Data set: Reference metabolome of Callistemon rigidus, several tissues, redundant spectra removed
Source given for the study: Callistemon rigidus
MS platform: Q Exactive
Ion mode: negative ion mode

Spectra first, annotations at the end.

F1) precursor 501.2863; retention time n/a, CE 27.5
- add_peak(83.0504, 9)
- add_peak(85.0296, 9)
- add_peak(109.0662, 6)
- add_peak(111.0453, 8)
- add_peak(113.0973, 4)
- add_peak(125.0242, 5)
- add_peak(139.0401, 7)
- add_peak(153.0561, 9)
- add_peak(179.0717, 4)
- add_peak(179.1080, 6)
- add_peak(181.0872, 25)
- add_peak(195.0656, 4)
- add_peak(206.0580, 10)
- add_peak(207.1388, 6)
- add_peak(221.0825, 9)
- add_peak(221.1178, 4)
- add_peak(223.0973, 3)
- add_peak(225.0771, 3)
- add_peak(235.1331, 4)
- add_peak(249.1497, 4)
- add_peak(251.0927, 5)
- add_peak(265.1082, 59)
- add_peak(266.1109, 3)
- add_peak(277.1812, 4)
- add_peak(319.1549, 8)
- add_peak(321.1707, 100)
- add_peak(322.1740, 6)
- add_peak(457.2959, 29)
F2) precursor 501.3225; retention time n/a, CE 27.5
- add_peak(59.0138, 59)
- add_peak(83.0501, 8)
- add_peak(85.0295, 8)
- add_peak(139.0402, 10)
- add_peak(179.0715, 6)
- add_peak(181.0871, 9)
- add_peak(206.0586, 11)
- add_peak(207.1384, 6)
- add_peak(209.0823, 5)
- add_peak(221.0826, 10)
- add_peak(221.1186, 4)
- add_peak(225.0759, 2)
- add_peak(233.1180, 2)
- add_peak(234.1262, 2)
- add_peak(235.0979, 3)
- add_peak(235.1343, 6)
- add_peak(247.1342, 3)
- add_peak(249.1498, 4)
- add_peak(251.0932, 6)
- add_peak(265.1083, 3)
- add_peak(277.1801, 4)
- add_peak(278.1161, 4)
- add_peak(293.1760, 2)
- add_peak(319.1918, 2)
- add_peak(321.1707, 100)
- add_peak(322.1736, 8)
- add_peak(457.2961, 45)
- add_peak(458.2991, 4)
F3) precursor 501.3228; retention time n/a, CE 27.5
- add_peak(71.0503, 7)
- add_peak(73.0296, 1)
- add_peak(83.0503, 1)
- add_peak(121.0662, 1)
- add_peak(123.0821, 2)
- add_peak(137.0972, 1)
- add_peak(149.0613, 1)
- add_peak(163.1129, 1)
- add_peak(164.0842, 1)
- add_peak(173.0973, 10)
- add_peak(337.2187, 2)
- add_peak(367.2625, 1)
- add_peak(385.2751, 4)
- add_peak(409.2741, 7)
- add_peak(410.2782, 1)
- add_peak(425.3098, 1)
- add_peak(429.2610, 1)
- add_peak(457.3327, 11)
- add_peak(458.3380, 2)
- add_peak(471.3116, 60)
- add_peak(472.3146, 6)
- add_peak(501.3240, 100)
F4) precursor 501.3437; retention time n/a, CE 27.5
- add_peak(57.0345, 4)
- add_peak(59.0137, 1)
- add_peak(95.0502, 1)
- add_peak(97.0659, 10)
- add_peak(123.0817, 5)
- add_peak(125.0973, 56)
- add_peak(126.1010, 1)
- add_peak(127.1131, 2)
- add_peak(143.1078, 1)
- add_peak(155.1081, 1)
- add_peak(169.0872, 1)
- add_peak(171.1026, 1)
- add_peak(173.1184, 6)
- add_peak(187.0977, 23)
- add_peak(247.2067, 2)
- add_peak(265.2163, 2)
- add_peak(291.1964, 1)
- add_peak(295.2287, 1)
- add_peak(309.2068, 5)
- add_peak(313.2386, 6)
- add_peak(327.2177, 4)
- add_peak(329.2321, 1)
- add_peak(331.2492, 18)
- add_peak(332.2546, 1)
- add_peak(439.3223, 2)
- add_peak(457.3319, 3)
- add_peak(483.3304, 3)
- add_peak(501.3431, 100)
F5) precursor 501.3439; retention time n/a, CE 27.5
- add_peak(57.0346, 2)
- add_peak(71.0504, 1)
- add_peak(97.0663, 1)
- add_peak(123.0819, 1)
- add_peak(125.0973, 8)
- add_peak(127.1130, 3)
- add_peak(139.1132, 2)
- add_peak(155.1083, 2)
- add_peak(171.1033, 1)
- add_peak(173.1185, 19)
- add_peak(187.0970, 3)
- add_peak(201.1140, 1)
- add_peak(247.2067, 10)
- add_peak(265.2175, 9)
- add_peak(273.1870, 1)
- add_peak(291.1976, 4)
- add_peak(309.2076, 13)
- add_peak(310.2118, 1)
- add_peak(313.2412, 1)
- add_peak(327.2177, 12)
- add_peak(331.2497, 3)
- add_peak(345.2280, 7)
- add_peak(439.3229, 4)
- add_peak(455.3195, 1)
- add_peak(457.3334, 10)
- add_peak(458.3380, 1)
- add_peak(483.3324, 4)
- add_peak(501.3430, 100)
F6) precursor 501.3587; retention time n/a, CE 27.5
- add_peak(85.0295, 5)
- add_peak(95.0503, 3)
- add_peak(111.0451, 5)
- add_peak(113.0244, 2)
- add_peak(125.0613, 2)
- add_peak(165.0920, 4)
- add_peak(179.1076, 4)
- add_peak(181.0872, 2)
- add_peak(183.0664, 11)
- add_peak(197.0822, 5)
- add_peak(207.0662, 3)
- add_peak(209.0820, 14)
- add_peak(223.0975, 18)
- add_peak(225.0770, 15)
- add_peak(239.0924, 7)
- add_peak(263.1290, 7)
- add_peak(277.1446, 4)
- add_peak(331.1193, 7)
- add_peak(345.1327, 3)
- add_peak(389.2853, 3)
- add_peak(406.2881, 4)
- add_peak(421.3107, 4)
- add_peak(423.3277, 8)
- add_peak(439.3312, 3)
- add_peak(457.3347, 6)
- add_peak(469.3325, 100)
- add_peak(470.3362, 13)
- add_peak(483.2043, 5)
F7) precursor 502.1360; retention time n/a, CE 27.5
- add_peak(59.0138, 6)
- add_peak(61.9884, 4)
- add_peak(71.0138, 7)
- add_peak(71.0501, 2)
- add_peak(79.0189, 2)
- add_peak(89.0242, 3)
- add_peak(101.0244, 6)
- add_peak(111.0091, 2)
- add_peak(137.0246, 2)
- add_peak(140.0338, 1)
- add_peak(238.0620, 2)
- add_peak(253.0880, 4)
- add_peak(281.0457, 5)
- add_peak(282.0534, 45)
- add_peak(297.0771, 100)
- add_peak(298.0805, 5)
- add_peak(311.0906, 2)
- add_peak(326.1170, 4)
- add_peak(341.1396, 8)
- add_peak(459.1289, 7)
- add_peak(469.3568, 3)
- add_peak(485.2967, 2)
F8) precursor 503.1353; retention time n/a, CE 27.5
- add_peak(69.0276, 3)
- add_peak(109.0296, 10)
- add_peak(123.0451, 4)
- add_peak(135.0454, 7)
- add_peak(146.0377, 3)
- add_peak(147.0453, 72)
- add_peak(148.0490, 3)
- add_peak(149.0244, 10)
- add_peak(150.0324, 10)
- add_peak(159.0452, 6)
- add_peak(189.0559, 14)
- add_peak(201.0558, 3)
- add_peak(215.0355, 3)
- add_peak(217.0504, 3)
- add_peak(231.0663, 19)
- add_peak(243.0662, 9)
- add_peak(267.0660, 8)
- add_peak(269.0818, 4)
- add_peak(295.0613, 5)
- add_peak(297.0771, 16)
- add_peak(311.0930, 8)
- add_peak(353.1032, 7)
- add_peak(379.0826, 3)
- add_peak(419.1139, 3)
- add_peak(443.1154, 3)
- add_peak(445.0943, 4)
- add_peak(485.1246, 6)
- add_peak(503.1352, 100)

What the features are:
F1 (501.2863): C29H41O7-; most likely C29H42O7 as [M-H]-. No structure assigned.
Annotated peaks: 83.0504 C5H7O-; 85.0296 C4H5O2-; 109.0662 C7H9O-; 111.0453 C6H7O2-; 125.0242 C6H5O3-; 139.0401 C7H7O3-; 153.0561 C8H9O3-; 179.0717 C10H11O3-; 179.1080 C11H15O2-; 181.0872 C10H13O3-; 206.0580 C11H10O4-•; 207.1388 C13H19O2-; 221.0825 C12H13O4-; 221.1178 C13H17O3-; 251.0927 C13H15O5-; 265.1082 C14H17O5-; 319.1549 C18H23O5- (loss of C11H18O2); 321.1707 C18H25O5- (loss of C11H16O2); 457.2959 C28H41O5- (loss of CO2)
F2 (501.3225): Formula only (level 4): ion C30H45O6-; adduct uncertain.
Annotated peaks: 59.0138 C2H3O2-; 83.0501 C5H7O-; 85.0295 C4H5O2-; 139.0402 C7H7O3-; 179.0715 C10H11O3-; 181.0871 C10H13O3-; 206.0586 C11H10O4-•; 207.1384 C13H19O2-; 209.0823 C11H13O4-; 221.0826 C12H13O4-; 221.1186 C13H17O3-; 235.1343 C14H19O3-; 251.0932 C13H15O5-; 321.1707 C18H25O5- (loss of C12H20O); 457.2961 C28H41O5- (loss of C2H4O)
F3 (501.3228): Composition C30H45O6-; not identified further.
Annotated peaks: 71.0503 C4H7O-; 173.0973 C12H13O-; 385.2751 C25H37O3- (loss of C5H8O3); 409.2741 C27H37O3- (loss of C3H8O3); 457.3327 C29H45O4- (loss of CO2); 471.3116 C29H43O5- (loss of CH2O); 501.3240 C30H45O6- precursor
F4 (501.3437): C27H49O8-; most likely C27H50O8 as [M-H]-. No structure assigned. Class: Fatty Acyls.
Annotated peaks: 57.0345 C3H5O-; 97.0659 C6H9O-; 123.0817 C8H11O-; 125.0973 C8H13O-; 173.1184 C9H17O3-; 187.0977 C9H15O4-; 309.2068 C18H29O4- (loss of C9H20O4); 313.2386 C18H33O4- (loss of C9H16O4); 327.2177 C18H31O5- (loss of C9H18O3); 331.2492 C18H35O5- (loss of C9H14O3); 501.3431 C27H49O8- precursor
F5 (501.3439): Ion C27H49O8-; neutral C27H50O8, RDBE 3; structure open.
Annotated peaks: 57.0346 C3H5O-; 71.0504 C4H7O-; 97.0663 C6H9O-; 123.0819 C8H11O-; 125.0973 C8H13O-; 127.1130 C8H15O-; 139.1132 C9H15O-; 155.1083 C9H15O2-; 171.1033 C9H15O3-; 173.1185 C9H17O3-; 187.0970 C9H15O4-; 201.1140 C10H17O4-; 247.2067 C17H27O-; 265.2175 C17H29O2-; 273.1870 C18H25O2-; 309.2076 C18H29O4- (loss of C9H20O4); 327.2177 C18H31O5- (loss of C9H18O3); 331.2497 C18H35O5- (loss of C9H14O3); 345.2280 C18H33O6- (loss of C9H16O2); 483.3324 C27H47O7- (loss of H2O); 501.3430 C27H49O8- precursor
F6 (501.3587): C31H49O5-; most likely C31H50O5 as [M-H]-. No structure assigned.
Annotated peaks: 85.0295 C4H5O2-; 111.0451 C6H7O2-; 179.1076 C11H15O2-; 183.0664 C9H11O4-; 197.0822 C10H13O4-; 209.0820 C11H13O4-; 223.0975 C12H15O4-; 225.0770 C11H13O5-; 239.0924 C12H15O5-; 263.1290 C15H19O4-; 423.3277 C29H43O2- (loss of C2H6O3); 469.3325 C30H45O4- (loss of CH4O)
F7 (502.1360): Ion formula probably C24H24NO11-.
Annotated peaks: 59.0138 C2H3O2-; 71.0138 C3H3O2-; 101.0244 C4H5O3-; 281.0457 C16H9O5-; 282.0534 C16H10O5-•; 297.0771 C17H13O5-; 341.1396 C20H21O5- (loss of C4H3NO6); 459.1289 C23H23O10- (loss of HNCO)
Chance of each structure for C23H23NO9 [M+HCOO]-: COc1ccc(OC)c(C=C2Oc3cc(OCC(=O)NC(C(=O)O)C(C)O)ccc3C2=O)c1: 26%; COc1ccc(C=C2Oc3cc(OCC(=O)NC(C(=O)O)C(C)O)ccc3C2=O)c(OC)c1: 13%; COc1ccc(C=C2Oc3cc(OCC(=O)NC(C(=O)O)C(C)O)ccc3C2=O)cc1OC: 4%; not listed: 57%
F8 (503.1353): C28H23O9-; most likely C28H24O9 as [M-H]-. No structure assigned.
Annotated peaks: 109.0296 C6H5O2-; 123.0451 C7H7O2-; 135.0454 C8H7O2-; 147.0453 C9H7O2-; 149.0244 C8H5O3-; 150.0324 C8H6O3-•; 159.0452 C10H7O2-; 189.0559 C11H9O3-; 201.0558 C12H9O3-; 215.0355 C12H7O4-; 217.0504 C12H9O4-; 231.0663 C13H11O4-; 243.0662 C14H11O4-; 267.0660 C16H11O4-; 269.0818 C16H13O4-; 295.0613 C17H11O5-; 297.0771 C17H13O5-; 311.0930 C18H15O5- (loss of C10H8O4); 353.1032 C20H17O6- (loss of C8H6O3); 379.0826 C21H15O7- (loss of C7H8O2); 419.1139 C24H19O7- (loss of C4H4O2); 443.1154 C26H19O7- (loss of C2H4O2); 445.0943 C25H17O8- (loss of C3H6O); 485.1246 C28H21O8- (loss of H2O); 503.1352 C28H23O9- precursor
Chance of each structure for C28H24O9 [M-H]-: jezonocinol C, O=C1C=C2OC(c3ccc(O)c(O)c3)C(O)C3c4c(O)cc(O)cc4C(C(c4ccc(O)c(O)c4)C1)C23: 20%; not listed: 80%
